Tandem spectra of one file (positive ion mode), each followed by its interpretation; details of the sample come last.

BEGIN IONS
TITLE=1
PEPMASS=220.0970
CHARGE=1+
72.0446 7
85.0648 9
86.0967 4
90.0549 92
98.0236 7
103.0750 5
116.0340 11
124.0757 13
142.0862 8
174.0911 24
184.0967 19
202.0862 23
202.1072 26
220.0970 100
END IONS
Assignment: Ion formula probably C12H14NO3+. (p = 0.71). RT 30 s.
Fragment ions: m/z 72.0446 C3H6NO+; m/z 85.0648 C5H9O+; m/z 90.0549 C3H8NO2+; m/z 98.0236 C4H4NO2+; m/z 116.0340 C4H6NO3+; m/z 124.0757 C7H10NO+ (C5H4O2 lost); m/z 174.0911 C11H12NO+ (CH2O2 lost); m/z 202.0862 C12H12NO2+ (H2O lost); m/z 220.0970 precursor

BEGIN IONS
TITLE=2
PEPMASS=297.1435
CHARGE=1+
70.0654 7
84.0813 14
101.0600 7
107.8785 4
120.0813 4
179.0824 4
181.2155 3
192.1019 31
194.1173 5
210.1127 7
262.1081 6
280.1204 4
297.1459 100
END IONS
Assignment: Ion formula probably C14H21N2O5+. (p = 0.65). RT 32 s.
Fragment ions: m/z 70.0654 C4H8N+; m/z 84.0813 C5H10N+; m/z 101.0600 C5H9O2+; m/z 120.0813 C8H10N+; m/z 192.1019 C11H14NO2+; m/z 194.1173 C11H16NO2+; m/z 210.1127 C11H16NO3+ (C3H5NO2 lost); m/z 262.1081 C14H16NO4+ (H2O + NH3 lost); m/z 297.1459 precursor

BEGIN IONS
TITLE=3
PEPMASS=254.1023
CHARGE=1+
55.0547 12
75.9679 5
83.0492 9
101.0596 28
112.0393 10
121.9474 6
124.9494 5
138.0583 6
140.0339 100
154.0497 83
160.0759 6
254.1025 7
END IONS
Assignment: Ion formula C12H16NO5+; adduct and structure open. Class: Pyridines and derivatives. (p = 0.99). RT 55 s.
Fragment ions: m/z 55.0547 C4H7+; m/z 83.0492 C5H7O+; m/z 101.0596 C5H9O2+; m/z 112.0393 C5H6NO2+; m/z 140.0339 C6H6NO3+; m/z 154.0497 C7H8NO3+; m/z 160.0759 C10H10NO+ (C2H6O4 lost); m/z 254.1025 precursor

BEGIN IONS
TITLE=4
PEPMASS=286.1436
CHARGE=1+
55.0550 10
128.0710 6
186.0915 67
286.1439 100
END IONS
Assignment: Ion formula C17H20NO3+; adduct and structure open. (p = 0.99). RT 132 s.
Fragment ions: m/z 55.0550 C4H7+; m/z 128.0710 C6H10NO2+; m/z 186.0915 C12H12NO+; m/z 286.1439 precursor

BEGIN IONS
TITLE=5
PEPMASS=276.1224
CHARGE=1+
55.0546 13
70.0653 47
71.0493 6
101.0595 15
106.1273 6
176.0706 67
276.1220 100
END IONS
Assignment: Ion formula C15H18NO4+; adduct and structure open. (p = 0.99). RT 139 s.
Fragment ions: m/z 55.0546 C4H7+; m/z 70.0653 C4H8N+; m/z 71.0493 C4H7O+; m/z 101.0595 C5H9O2+; m/z 176.0706 C10H10NO2+; m/z 276.1220 precursor

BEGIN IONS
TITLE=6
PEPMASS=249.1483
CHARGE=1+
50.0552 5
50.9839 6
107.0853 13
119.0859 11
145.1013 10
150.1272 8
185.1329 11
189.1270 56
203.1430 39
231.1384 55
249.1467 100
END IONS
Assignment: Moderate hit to Terrecyclic Acid, C=C1C(=O)CC2C3CCC(C(=O)O)C12CC3(C)C; C15H20O3 as [M+H]+. The formula is firmer than the structure. Could also be Pterosin A (Cc1cc2c(c(C)c1CCO)C(=O)C(C)(CO)C2). (Lipids and lipid-like molecules / Prenol lipids). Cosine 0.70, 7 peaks. RT 177 s.
Fragment ions: m/z 107.0853 C8H11+; m/z 119.0859 C9H11+; m/z 145.1013 C11H13+; m/z 185.1329 C14H17+ (CH2O2 + H2O lost); m/z 189.1270 C13H17O+ (C2H4O2 lost); m/z 203.1430 C14H19O+ (CH2O2 lost); m/z 231.1384 C15H19O2+ (H2O lost); m/z 249.1467 precursor

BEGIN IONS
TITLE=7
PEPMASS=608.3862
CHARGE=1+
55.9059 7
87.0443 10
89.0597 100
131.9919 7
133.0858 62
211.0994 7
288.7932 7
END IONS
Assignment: Best structure, with high confidence: HO-PEG13-OH, OCCOCCOCCOCCOCCOCCOCCOCCOCCOCCOCCOCCOCCO (C26H54O14, [M+NH4]+). Class: Organooxygen compounds. (p = 0.95). RT 182 s.
Fragment ions: m/z 87.0443 C4H7O2+; m/z 89.0597 C4H9O2+ (*CCOCCO); m/z 133.0858 C6H13O3+ (*CCOCCOCCO)
Candidates for C26H54O14 [M+NH4]+, with the chance of each: 0.95 HO-PEG13-OH, OCCOCCOCCOCCOCCOCCOCCOCCOCCOCCOCCOCCOCCO; 0.05 none of these

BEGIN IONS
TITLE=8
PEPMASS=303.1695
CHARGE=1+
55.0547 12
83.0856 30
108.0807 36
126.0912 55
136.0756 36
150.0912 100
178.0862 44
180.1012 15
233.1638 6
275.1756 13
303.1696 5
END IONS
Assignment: Ion formula C17H23N2O3+; adduct and structure open. (p = 0.99). RT 218 s.
Fragment ions: m/z 55.0547 C4H7+; m/z 83.0856 C6H11+; m/z 108.0807 C7H10N+; m/z 126.0912 C7H12NO+; m/z 136.0756 C8H10NO+; m/z 150.0912 C9H12NO+; m/z 178.0862 C10H12NO2+; m/z 180.1012 C10H14NO2+; m/z 233.1638 C14H21N2O+ (C3H2O2 lost); m/z 275.1756 C16H23N2O2+ (CO lost); m/z 303.1696 precursor

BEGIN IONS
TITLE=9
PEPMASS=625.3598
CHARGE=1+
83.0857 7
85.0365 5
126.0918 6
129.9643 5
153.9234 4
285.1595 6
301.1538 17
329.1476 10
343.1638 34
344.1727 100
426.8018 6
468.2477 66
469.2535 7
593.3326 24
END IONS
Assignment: C34H49N4O7+; most likely C34H48N4O7 as [M+H]+. No structure assigned. Class: Tetrapyrroles and derivatives. (p = 0.97). RT 230 s.
Fragment ions: m/z 83.0857 C6H11+; m/z 126.0918 C7H12NO+; m/z 285.1595 C17H21N2O2+; m/z 301.1538 C17H21N2O3+; m/z 343.1638 C19H23N2O4+; m/z 344.1727 C19H24N2O4+•; m/z 468.2477 C26H34N3O5+; m/z 593.3326 C33H45N4O6+ (CH4O lost)

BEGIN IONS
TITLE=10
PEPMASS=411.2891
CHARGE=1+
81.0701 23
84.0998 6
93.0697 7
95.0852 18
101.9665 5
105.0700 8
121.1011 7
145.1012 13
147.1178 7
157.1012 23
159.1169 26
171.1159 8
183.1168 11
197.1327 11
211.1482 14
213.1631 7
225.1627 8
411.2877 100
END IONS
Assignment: Ion formula C27H39O3+; adduct and structure open. Class: Steroids and steroid derivatives. (p = 1.00). RT 248 s.
Fragment ions: m/z 81.0701 C6H9+; m/z 93.0697 C7H9+; m/z 95.0852 C7H11+; m/z 105.0700 C8H9+; m/z 121.1011 C9H13+; m/z 145.1012 C11H13+; m/z 157.1012 C12H13+; m/z 159.1169 C12H15+; m/z 171.1159 C13H15+; m/z 183.1168 C14H15+; m/z 197.1327 C15H17+; m/z 211.1482 C16H19+; m/z 213.1631 C16H21+; m/z 225.1627 C17H21+; m/z 411.2877 precursor

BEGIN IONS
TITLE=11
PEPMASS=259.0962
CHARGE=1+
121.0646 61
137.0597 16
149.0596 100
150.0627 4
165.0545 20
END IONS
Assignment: Ion formula C15H15O4+; adduct and structure open. Class: Stilbenes. (p = 1.00). RT 266 s.
Fragment ions: m/z 121.0646 C8H9O+; m/z 137.0597 C8H9O2+; m/z 149.0596 C9H9O2+; m/z 165.0545 C9H9O3+ (C6H6O lost)

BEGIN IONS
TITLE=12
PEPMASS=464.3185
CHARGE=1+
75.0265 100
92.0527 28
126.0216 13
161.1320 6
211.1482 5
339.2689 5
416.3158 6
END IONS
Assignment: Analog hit: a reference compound | CSCCNC1CCC2(C)C(C1)CC(O)C1C2CC(O)C2(C)C(C(C)CCC(=O)O)CCC12 | [M+H]+ | delta -18.0106 | -H2O. (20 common, 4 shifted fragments) That gives C27H46NO3S+. The scaffold is a hypothesis. RT 282 s.
Fragment ions: m/z 75.0265 C3H7S+; m/z 92.0527 C3H10NS+; m/z 161.1320 C12H17+; m/z 211.1482 C16H19+

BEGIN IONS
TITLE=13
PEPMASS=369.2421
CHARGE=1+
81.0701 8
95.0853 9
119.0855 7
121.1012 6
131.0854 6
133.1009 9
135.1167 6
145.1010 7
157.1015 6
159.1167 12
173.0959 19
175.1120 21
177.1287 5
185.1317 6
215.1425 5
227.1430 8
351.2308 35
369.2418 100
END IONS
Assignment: Ion formula C24H33O3+; adduct and structure open. Class: Steroids and steroid derivatives. (p = 1.00). RT 288 s.
Fragment ions: m/z 81.0701 C6H9+; m/z 95.0853 C7H11+; m/z 119.0855 C9H11+; m/z 121.1012 C9H13+; m/z 131.0854 C10H11+; m/z 133.1009 C10H13+; m/z 135.1167 C10H15+; m/z 145.1010 C11H13+; m/z 157.1015 C12H13+; m/z 159.1167 C12H15+; m/z 173.0959 C12H13O+; m/z 175.1120 C12H15O+; m/z 185.1317 C14H17+; m/z 215.1425 C15H19O+; m/z 227.1430 C16H19O+; m/z 351.2308 C24H31O2+ (H2O lost); m/z 369.2418 precursor

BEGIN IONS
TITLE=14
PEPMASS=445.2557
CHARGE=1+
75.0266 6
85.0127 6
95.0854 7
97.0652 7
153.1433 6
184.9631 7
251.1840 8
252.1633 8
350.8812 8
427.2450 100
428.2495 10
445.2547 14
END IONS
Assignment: C24H38NaO6+; most likely C24H38O6 as [M+Na]+. No structure assigned. (p = 0.92). RT 289 s.
Fragment ions: m/z 95.0854 C7H11+; m/z 97.0652 C6H9O+; m/z 427.2450 C24H36NaO5+ (H2O lost); m/z 445.2547 precursor

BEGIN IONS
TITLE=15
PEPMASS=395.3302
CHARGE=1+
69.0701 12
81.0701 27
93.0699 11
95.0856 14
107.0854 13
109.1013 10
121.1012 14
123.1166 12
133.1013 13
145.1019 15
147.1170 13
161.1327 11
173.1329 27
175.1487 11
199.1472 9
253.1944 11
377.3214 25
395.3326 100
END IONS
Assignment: Ion formula C28H43O+; adduct and structure open. Class: Steroids and steroid derivatives. (p = 1.00). RT 327 s.
Fragment ions: m/z 69.0701 C5H9+; m/z 81.0701 C6H9+; m/z 93.0699 C7H9+; m/z 95.0856 C7H11+; m/z 107.0854 C8H11+; m/z 109.1013 C8H13+; m/z 121.1012 C9H13+; m/z 123.1166 C9H15+; m/z 133.1013 C10H13+; m/z 145.1019 C11H13+; m/z 147.1170 C11H15+; m/z 161.1327 C12H17+; m/z 173.1329 C13H17+; m/z 175.1487 C13H19+; m/z 199.1472 C15H19+; m/z 253.1944 C19H25+; m/z 377.3214 C28H41+ (H2O lost); m/z 395.3326 precursor

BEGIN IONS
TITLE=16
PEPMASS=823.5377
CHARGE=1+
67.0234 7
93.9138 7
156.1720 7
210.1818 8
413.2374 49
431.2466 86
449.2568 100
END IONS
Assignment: Not annotated. RT 346 s.

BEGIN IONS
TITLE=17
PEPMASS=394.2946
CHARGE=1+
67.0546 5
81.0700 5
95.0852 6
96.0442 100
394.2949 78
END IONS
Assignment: Ion formula probably C23H40NO4+. This ion alone may not settle the call. (p = 0.89). RT 351 s.
Fragment ions: m/z 67.0546 C5H7+; m/z 81.0700 C6H9+; m/z 95.0852 C7H11+; m/z 96.0442 C5H6NO+; m/z 394.2949 precursor

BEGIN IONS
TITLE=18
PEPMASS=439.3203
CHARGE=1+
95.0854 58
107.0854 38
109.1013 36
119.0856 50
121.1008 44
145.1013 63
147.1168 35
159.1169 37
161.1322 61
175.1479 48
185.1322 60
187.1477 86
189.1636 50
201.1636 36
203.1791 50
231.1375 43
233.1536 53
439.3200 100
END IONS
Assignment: Ion formula C29H43O3+; adduct and structure open. (p = 1.00). RT 369 s.
Fragment ions: m/z 95.0854 C7H11+; m/z 107.0854 C8H11+; m/z 109.1013 C8H13+; m/z 119.0856 C9H11+; m/z 121.1008 C9H13+; m/z 145.1013 C11H13+; m/z 147.1168 C11H15+; m/z 159.1169 C12H15+; m/z 161.1322 C12H17+; m/z 175.1479 C13H19+; m/z 185.1322 C14H17+; m/z 187.1477 C14H19+; m/z 189.1636 C14H21+; m/z 201.1636 C15H21+; m/z 203.1791 C15H23+; m/z 231.1375 C15H19O2+; m/z 233.1536 C15H21O2+; m/z 439.3200 precursor

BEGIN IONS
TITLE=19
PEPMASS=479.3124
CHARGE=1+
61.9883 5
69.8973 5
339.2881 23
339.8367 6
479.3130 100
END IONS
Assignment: Ion formula C24H48O7P+; adduct and structure open. This ion alone may not settle the call. (p = 0.95). RT 379 s.
Fragment ions: m/z 339.2881 C21H39O3+; m/z 479.3130 precursor

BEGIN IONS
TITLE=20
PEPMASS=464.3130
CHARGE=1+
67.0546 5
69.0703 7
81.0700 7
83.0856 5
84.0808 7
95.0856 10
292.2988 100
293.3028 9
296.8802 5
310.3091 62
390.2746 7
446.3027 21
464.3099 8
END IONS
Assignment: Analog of LPE O-16:1; mass difference +26.0157, +C2H2. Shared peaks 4, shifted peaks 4. Formula C23H46NO6P, [M+H]+. Most simply C2H2 more (two carbons and a double bond), position undetermined. The link is tentative. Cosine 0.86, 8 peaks. RT 392 s.
Fragment ions: m/z 81.0700 C6H9+; m/z 83.0856 C6H11+; m/z 84.0808 C5H10N+; m/z 95.0856 C7H11+; m/z 292.2988 C20H38N+; m/z 310.3091 C20H40NO+; m/z 446.3027 C23H45NO5P+ (H2O lost); m/z 464.3099 precursor

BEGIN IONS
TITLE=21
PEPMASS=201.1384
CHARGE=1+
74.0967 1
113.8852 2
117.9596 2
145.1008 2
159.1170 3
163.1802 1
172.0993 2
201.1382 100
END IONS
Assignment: Ion formula C13H17N2+; adduct and structure open. (p = 0.96). RT 499 s.
Fragment ions: m/z 74.0967 C4H12N+; m/z 145.1008 C11H13+ (C2H4N2 lost); m/z 159.1170 C12H15+ (CH2N2 lost); m/z 172.0993 C11H12N2+•; m/z 201.1382 precursor

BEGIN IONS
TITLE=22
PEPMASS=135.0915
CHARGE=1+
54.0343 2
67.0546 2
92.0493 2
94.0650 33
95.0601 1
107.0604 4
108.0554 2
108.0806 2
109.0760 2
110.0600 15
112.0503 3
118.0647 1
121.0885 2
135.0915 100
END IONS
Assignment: Ion formula C8H11N2+; adduct and structure open. (p = 0.99). RT 704 s.
Fragment ions: m/z 54.0343 C3H4N+ (C5H7N lost); m/z 67.0546 C5H7+ (C3H4N2 lost); m/z 92.0493 C6H6N+ (C2H5N lost); m/z 94.0650 C6H8N+ (C2H3N lost); m/z 95.0601 C5H7N2+ (C3H4 lost); m/z 107.0604 C6H7N2+ (C2H4 lost); m/z 108.0806 C7H10N+ (HCN lost); m/z 109.0760 C6H9N2+ (C2H2 lost); m/z 118.0647 C8H8N+ (NH3 lost); m/z 135.0915 precursor

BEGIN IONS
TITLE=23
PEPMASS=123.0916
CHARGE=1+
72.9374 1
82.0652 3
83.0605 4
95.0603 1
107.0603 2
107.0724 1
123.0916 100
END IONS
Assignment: Ion formula C7H11N2+; adduct and structure open. (p = 1.00). RT 707 s.
Fragment ions: m/z 82.0652 C5H8N+ (C2H3N lost); m/z 83.0605 C4H7N2+ (C3H4 lost); m/z 95.0603 C5H7N2+ (C2H4 lost); m/z 107.0603 C6H7N2+ (CH4 lost); m/z 107.0724 C7H9N+•; m/z 123.0916 precursor

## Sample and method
Organism or sample type: Rattus
Mass spectrometer: Q Exactive
Preparation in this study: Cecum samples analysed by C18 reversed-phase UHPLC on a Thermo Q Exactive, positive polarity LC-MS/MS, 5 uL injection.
Material: cecum
Method: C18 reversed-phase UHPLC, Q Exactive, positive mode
Study: SEED - Rat Cecum
Tags: SEED, CMI, rat, cecum
